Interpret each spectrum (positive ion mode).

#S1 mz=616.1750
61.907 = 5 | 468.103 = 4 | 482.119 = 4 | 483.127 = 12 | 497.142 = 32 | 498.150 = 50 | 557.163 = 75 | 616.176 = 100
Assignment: Not annotated. Elutes at 2.8 min.

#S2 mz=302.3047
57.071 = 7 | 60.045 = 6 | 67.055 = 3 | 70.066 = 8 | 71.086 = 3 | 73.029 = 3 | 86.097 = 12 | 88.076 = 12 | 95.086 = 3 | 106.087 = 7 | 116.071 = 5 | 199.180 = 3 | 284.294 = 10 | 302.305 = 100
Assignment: Composition C18H40NO2+; not identified further. Elutes at 2.8 min.
Peak assignments: 57.071 = C4H9+; 67.055 = C5H7+; 71.086 = C5H11+; 73.029 = C3H5O2+; 95.086 = C7H11+; 302.305 = C18H40NO2+ (precursor)

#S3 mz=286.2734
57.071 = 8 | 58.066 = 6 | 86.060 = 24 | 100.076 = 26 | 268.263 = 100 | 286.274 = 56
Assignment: Likely formula C17H35NO2 ([M+H]+, ion C17H36NO2+). Elutes at 2.7 min.
Peak assignments: 57.071 = C4H9+; 58.066 = C3H8N+; 86.060 = C4H8NO+; 100.076 = C5H10NO+; 268.263 = C17H34NO+; 286.274 = C17H36NO2+ (precursor)

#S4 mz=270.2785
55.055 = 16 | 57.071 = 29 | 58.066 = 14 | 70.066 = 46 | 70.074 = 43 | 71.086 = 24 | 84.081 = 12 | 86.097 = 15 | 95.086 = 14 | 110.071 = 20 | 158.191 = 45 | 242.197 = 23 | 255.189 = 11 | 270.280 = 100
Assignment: Composition C17H36NO+; not identified further. Elutes at 2.8 min.
Peak assignments: 55.055 = C4H7+; 57.071 = C4H9+; 58.066 = C3H8N+; 70.066 = C4H8N+; 71.086 = C5H11+; 84.081 = C5H10N+; 86.097 = C5H12N+; 95.086 = C7H11+; 158.191 = C10H24N+; 270.280 = C17H36NO+ (precursor)

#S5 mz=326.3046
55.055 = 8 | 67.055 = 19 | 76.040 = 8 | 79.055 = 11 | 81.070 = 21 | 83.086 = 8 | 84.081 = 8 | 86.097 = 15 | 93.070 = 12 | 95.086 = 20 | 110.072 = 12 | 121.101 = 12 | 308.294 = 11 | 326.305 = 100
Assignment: Composition C20H40NO2+; not identified further. Elutes at 2.8 min.
Peak assignments: 55.055 = C4H7+; 67.055 = C5H7+; 76.040 = C2H6NO2+; 79.055 = C6H7+; 81.070 = C6H9+; 83.086 = C6H11+; 84.081 = C5H10N+; 86.097 = C5H12N+; 93.070 = C7H9+; 95.086 = C7H11+; 121.101 = C9H13+; 326.305 = C20H40NO2+ (precursor)

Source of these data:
MS platform: Q Exactive Plus
Study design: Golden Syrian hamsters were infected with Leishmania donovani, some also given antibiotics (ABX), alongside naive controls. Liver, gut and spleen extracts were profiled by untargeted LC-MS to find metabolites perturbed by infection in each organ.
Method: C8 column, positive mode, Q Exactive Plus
Run type: blank
Project: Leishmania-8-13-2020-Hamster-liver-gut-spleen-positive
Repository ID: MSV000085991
